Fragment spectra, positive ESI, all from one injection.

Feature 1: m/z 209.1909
209.1900 : 1000 = C14H25O+ (precursor), 207.1746 : 108, 167.1432 : 172 = C11H19O+ loss of C3H6, 153.1275 : 156 = C10H17O+ loss of C4H8, 149.1326 : 126 = C11H17+ loss of C3H8O, 135.1169 : 186 = C10H15+ loss of C4H10O, 111.0808 : 121 = C7H11O+ loss of C7H14, 109.1016 : 127 = C8H13+, 107.0859 : 112 = C8H11+, 95.0860 : 219 = C7H11+, 93.0704 : 116 = C7H9+, 83.0497 : 114 = C5H7O+, 81.0705 : 153 = C6H9+, 69.0706 : 107 = C5H9+
Result: Ion formula C14H25O+; adduct and structure open. RT = 10.5 min

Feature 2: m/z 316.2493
297.3345 : 158, 296.3311 : 312, 285.2058 : 1000 = C16H29O4+ loss of CH5N, 283.2465 : 175, 282.2429 : 277, 267.1954 : 370 = C16H27O3+ loss of CH7NO, 249.1849 : 480 = C16H25O2+ loss of CH9NO2, 133.1012 : 173 = C10H13+, 130.1592 : 281, 121.1014 : 208, 107.0860 : 193 = C8H11+, 95.0860 : 208 = C7H11+, 93.0704 : 163 = C7H9+, 81.0705 : 167 = C6H9+
Result: Ion formula C17H34NO4+; adduct and structure open. RT = 10.5 min

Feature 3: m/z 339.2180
337.2356 : 618, 307.1898 : 678 = C18H27O4+ loss of CH4O, 306.2428 : 647, 293.2837 : 598, 289.1798 : 672 = C18H25O3+ loss of CH6O2, 125.0964 : 711 = C8H13O+, 123.0807 : 745 = C8H11O+, 121.1014 : 750, 109.1015 : 803 = C8H13+, 107.0859 : 756 = C8H11+, 97.1016 : 624 = C7H13+, 95.0860 : 1000 = C7H11+, 83.0861 : 626 = C6H11+, 81.0705 : 945 = C6H9+
Result: Ion formula C19H31O5+; adduct and structure open. RT = 10.3 min

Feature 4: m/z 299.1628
299.1620 : 540 = C12H28O6P+ (precursor), 285.2061 : 192, 267.1955 : 83, 265.1801 : 86, 249.1851 : 180, 199.0730 : 1000 = C6H16O5P+, 186.2217 : 130, 143.0105 : 149 = C2H8O5P+, 101.0965 : 348 = C6H13O+, 98.9846 : 106 = H4O4P+, 95.0860 : 73, 83.0861 : 257 = C6H11+, 57.0706 : 561 = C4H9+, 55.0550 : 260 = C4H7+
Result: Formula C12H27O6P, ion [M+H]+. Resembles Bis(2-butoxyethyl) hydrogen phosphate (CCCCOCCOP(=O)(O)OCCOCCCC) but not peak for peak; possibly an isomer. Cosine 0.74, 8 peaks. RT = 10.5 min

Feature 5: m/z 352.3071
335.2788 : 733 = C18H39O5+ loss of NH3, 195.1231 : 480 = C8H19O5+, 135.1169 : 173 = C10H15+, 133.0860 : 431, 121.1014 : 161, 109.1016 : 213 = C8H13+, 107.0859 : 165 = C8H11+, 95.0860 : 246 = C7H11+, 89.0603 : 1000, 85.1018 : 228 = C6H13+, 83.0861 : 164 = C6H11+, 81.0705 : 198 = C6H9+, 71.0862 : 228 = C5H11+, 57.0706 : 260 = C4H9+
Result: Ion C18H42NO5+, likely [M+NH4]+ of C18H38O5; structure open. Class: Organooxygen compounds. RT = 10.5 min.
Candidates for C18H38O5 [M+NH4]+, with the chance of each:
- 2-[2-[2-(2-decoxyethoxy)ethoxy]ethoxy]ethanol, CCCCCCCCCCOCCOCCOCCOCCO (19%)
- other (81%)

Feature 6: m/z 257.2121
244.1987 : 144, 243.1956 : 1000 = C14H27O3+ loss of CH2, 229.1589 : 185, 225.1850 : 237 = C14H25O2+ loss of CH4O, 189.1639 : 299 = C14H21+ loss of CH8O3, 179.1796 : 332 = C13H23+ loss of C2H6O3, 123.1171 : 256 = C9H15+, 109.1016 : 460 = C8H13+, 107.0859 : 136 = C8H11+, 97.1017 : 246 = C7H13+, 95.0860 : 576 = C7H11+, 83.0861 : 345 = C6H11+, 81.0705 : 341 = C6H9+, 67.0549 : 131 = C5H7+
Result: Ion C15H29O3+, likely [M+H]+ of C15H28O3; structure open. RT = 10.5 min

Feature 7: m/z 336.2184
336.2172 : 1000 = C19H30NO4+ (precursor), 334.3379 : 179, 317.2113 : 118, 305.1938 : 112, 304.1906 : 674 = C18H26NO3+ loss of CH4O, 303.1955 : 136, 286.1801 : 231 = C18H24NO2+ loss of CH6O2, 259.1696 : 114 = C17H23O2+ loss of C2H7NO2, 121.1014 : 117, 119.0858 : 91 = C9H11+, 109.1016 : 113 = C8H13+, 107.0859 : 104 = C8H11+, 95.0860 : 192 = C7H11+, 81.0705 : 101 = C6H9+
Result: Ion formula C19H30NO4+; adduct and structure open. RT = 10.3 min

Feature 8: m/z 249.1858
249.1848 : 1000 = C16H25O2+ (precursor), 247.1693 : 113, 231.1745 : 146 = C16H23O+ loss of H2O, 147.1168 : 110 = C11H15+, 135.1169 : 152 = C10H15+, 133.1013 : 155 = C10H13+, 121.1014 : 301, 119.0857 : 117 = C9H11+, 109.1015 : 116 = C8H13+, 107.0859 : 179 = C8H11+, 95.0860 : 159 = C7H11+, 93.0704 : 288 = C7H9+, 81.0705 : 134 = C6H9+, 67.0549 : 106 = C5H7+
Result: Ion formula C16H25O2+; adduct and structure open. May be an in-source fragment of scan 2. RT = 10.5 min

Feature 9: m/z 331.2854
313.2737 : 1000 = C19H37O3+ loss of H2O, 281.2114 : 452, 169.1047 : 861, 135.1170 : 518 = C10H15+, 121.1014 : 469, 109.1016 : 716 = C8H13+, 95.0860 : 982 = C7H11+, 91.0548 : 584 = C7H7+, 85.1017 : 520 = C6H13+, 83.0861 : 586 = C6H11+, 81.0705 : 811 = C6H9+, 71.0862 : 727 = C5H11+, 69.0706 : 462 = C5H9+, 57.0706 : 993 = C4H9+
Result: Ion formula C19H39O4+; adduct and structure open. RT = 10.4 min

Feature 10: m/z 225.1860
225.1848 : 1000 = C14H25O2+ (precursor), 223.1693 : 220, 207.1743 : 257 = C14H23O+ loss of H2O, 123.1171 : 208 = C9H15+, 109.1015 : 346 = C8H13+, 107.0860 : 206 = C8H11+, 95.0860 : 646 = C7H11+, 93.0704 : 246 = C7H9+, 83.0861 : 225 = C6H11+, 83.0497 : 245 = C5H7O+, 81.0705 : 569 = C6H9+, 69.0706 : 362 = C5H9+, 67.0549 : 263 = C5H7+, 57.0706 : 214 = C4H9+
Result: Ion formula C14H25O2+; adduct and structure open. RT = 10.4 min

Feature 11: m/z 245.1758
245.1750 : 797 = C13H25O4+ (precursor), 177.1275 : 170 = C12H17O+ loss of CH8O3, 167.1431 : 563 = C11H19O+ loss of C2H6O3, 159.1169 : 235 = C12H15+ loss of CH10O4, 149.1326 : 1000 = C11H17+ loss of C2H8O4, 121.1014 : 113, 111.0808 : 105 = C7H11O+, 107.0859 : 151 = C8H11+, 97.0653 : 114 = C6H9O+, 95.0860 : 127 = C7H11+, 93.0704 : 185 = C7H9+, 83.0861 : 211 = C6H11+, 81.0705 : 177 = C6H9+, 69.0706 : 157 = C5H9+
Result: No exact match. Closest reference: Dodecanedioic acid, O=C(O)CCCCCCCCCCC(=O)O ([M+H]+ 231.1591), shifted by +14.0157 (+CH2). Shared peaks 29, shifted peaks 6. Ion C13H25O4+, neutral C13H24O4. Probably one more CH2 (methylated form or homolog); the site is not known. RT = 10.4 min

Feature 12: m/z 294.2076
263.2005 : 108, 263.1644 : 149 = C16H23O3+ loss of CH5N, 222.1208 : 126, 221.1174 : 1000 = C13H17O3+ loss of C4H11N, 203.1068 : 362, 179.1068 : 130 = C11H15O2+, 165.0548 : 121 = C9H9O3+, 161.0962 : 262 = C11H13O+, 121.1015 : 130, 109.1016 : 180 = C8H13+, 95.0861 : 229 = C7H11+, 81.0705 : 191 = C6H9+, 69.0706 : 115 = C5H9+, 57.0706 : 175 = C4H9+
Result: Ion formula C17H28NO3+; adduct and structure open. RT = 10.3 min

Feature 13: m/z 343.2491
311.1643 : 696, 279.1956 : 868 = C17H27O3+ loss of C2H8O2, 269.1534 : 528, 265.2163 : 1000 = C17H29O2+ loss of C2H6O3, 261.1851 : 616 = C17H25O2+ loss of C2H10O3, 233.1903 : 573 = C16H25O+, 215.1796 : 789 = C16H23+, 163.0754 : 593 = C10H11O2+, 135.1170 : 521 = C10H15+, 133.1013 : 518 = C10H13+, 121.1015 : 594, 109.1016 : 998 = C8H13+, 95.0860 : 985 = C7H11+, 81.0705 : 924 = C6H9+
Result: Ion formula C19H35O5+; adduct and structure open. This ion alone may not settle the call. RT = 10.5 min

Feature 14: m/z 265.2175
265.2160 : 721 = C17H29O2+ (precursor), 263.2009 : 253, 235.1693 : 304 = C15H23O2+ loss of C2H6, 135.1170 : 416 = C10H15+, 133.1013 : 306 = C10H13+, 123.1171 : 367 = C9H15+, 121.1015 : 423, 109.1016 : 831 = C8H13+, 107.0859 : 340 = C8H11+, 107.0707 : 273, 95.0860 : 1000 = C7H11+, 93.0704 : 352 = C7H9+, 81.0705 : 792 = C6H9+, 67.0549 : 454 = C5H7+
Result: Ion formula C17H29O2+; adduct and structure open. Co-elutes with scan 13, which gives this ion as a fragment: possibly formed in the source. RT = 10.5 min

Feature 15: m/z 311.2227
279.1956 : 525 = C17H27O3+ loss of CH4O, 249.1848 : 522 = C16H25O2+ loss of C2H6O2, 249.1487 : 592 = C15H21O3+ loss of C3H10O, 135.1169 : 542 = C10H15+, 133.1013 : 489 = C10H13+, 121.1014 : 595, 109.1015 : 729 = C8H13+, 107.0859 : 468 = C8H11+, 95.0860 : 1000 = C7H11+, 93.0704 : 431 = C7H9+, 83.0861 : 466 = C6H11+, 81.0705 : 854 = C6H9+, 69.0706 : 609 = C5H9+, 67.0549 : 439 = C5H7+
Result: Ion formula C18H31O4+; adduct and structure open. RT = 10.5 min

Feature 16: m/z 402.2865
400.3808 : 138, 335.2216 : 490 = C20H31O4+ loss of CH9NO2, 304.1989 : 141, 303.1954 : 1000 = C19H27O3+ loss of C2H13NO3, 293.2111 : 226 = C18H29O3+, 261.1849 : 171, 217.1953 : 176 = C16H25+, 157.1224 : 141 = C9H17O2+, 133.1013 : 138 = C10H13+, 122.0967 : 121, 121.1015 : 119, 109.1016 : 145 = C8H13+, 95.0860 : 231 = C7H11+, 81.0705 : 174 = C6H9+
Result: Ion C21H40NO6+, likely [M+NH4]+ of C21H36O6; structure open. RT = 10.5 min

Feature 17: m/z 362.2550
331.2107 : 258 = C17H31O6+ loss of CH5N, 299.2581 : 282, 235.2058 : 185 = C16H27O+, 217.1953 : 217 = C16H25+, 185.1537 : 255 = C11H21O2+, 153.1275 : 318 = C10H17O+, 143.0704 : 856 = C7H11O3+, 135.1169 : 254 = C10H15+, 129.0548 : 262 = C6H9O3+, 115.0757 : 549 = C6H11O2+, 111.0444 : 1000 = C6H7O2+, 109.1016 : 193 = C8H13+, 97.1017 : 182 = C7H13+, 95.0861 : 240 = C7H11+
Result: Ion C18H36NO6+, likely [M+NH4]+ of C18H32O6; structure open. RT = 10.4 min

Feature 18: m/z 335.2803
317.2096 : 135, 303.1952 : 292, 195.1231 : 283 = C8H19O5+, 133.0860 : 394, 119.0857 : 132 = C9H11+, 109.1014 : 205 = C8H13+, 107.0859 : 170 = C8H11+, 95.0860 : 226 = C7H11+, 89.0602 : 1000, 85.1018 : 275 = C6H13+, 83.0861 : 155 = C6H11+, 81.0705 : 201 = C6H9+, 71.0862 : 290 = C5H11+, 57.0706 : 249 = C4H9+
Result: Ion C18H39O5+, likely [M+H]+ of C18H38O5; structure open. Class: Organooxygen compounds. RT = 10.5 min.
Candidates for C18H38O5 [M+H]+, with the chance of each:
- 2-[2-[2-(2-decoxyethoxy)ethoxy]ethoxy]ethanol, CCCCCCCCCCOCCOCCOCCOCCO (16%)
- other (84%)

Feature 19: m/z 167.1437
167.1431 : 1000 = C11H19O+ (precursor), 165.1275 : 93, 149.1326 : 650 = C11H17+ loss of H2O, 121.1014 : 131, 111.0808 : 109 = C7H11O+ loss of C4H8, 109.1015 : 122 = C8H13+ loss of C3H6O, 107.0859 : 198 = C8H11+ loss of C3H8O, 97.0653 : 126 = C6H9O+ loss of C5H10, 95.0860 : 123 = C7H11+ loss of C4H8O, 93.0704 : 172 = C7H9+ loss of C4H10O, 83.0861 : 214 = C6H11+ loss of C5H8O, 81.0705 : 173 = C6H9+ loss of C5H10O, 69.0706 : 196 = C5H9+ loss of C6H10O, 67.0549 : 83 = C5H7+
Result: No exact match. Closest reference: 12-Hydroxy lauric acid, O=C(O)CCCCCCCCCCCO ([M+H-2H2O]+ 181.1587), shifted by -14.0157 (-CH2). 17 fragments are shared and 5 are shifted. That gives C11H19O+. Treat the relationship as a lead only. RT = 10.4 min

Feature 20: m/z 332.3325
332.3310 : 1000 = C23H42N+ (precursor), 330.3163 : 12, 241.2719 : 35, 240.2686 : 207 = C16H34N+ loss of C7H8, 92.0581 : 19, 91.0548 : 268 = C7H7+, 83.0809 : 11, 58.0659 : 83 = C3H8N+
Result: Ion formula C23H42N+; adduct and structure open. Class: Benzene and substituted derivatives. RT = 10.3 min

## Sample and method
Listed for the study as a whole: Synechococcus, environmental samples
Acquired on: Q Exactive HF-X
Preparation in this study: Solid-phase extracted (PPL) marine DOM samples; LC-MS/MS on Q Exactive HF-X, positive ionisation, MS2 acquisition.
Method: positive mode, MS2, Q Exactive HF-X
Project: DOM Interlab-LCMS 2021 - lab 18
Keywords: DOM, Interlab LCMS
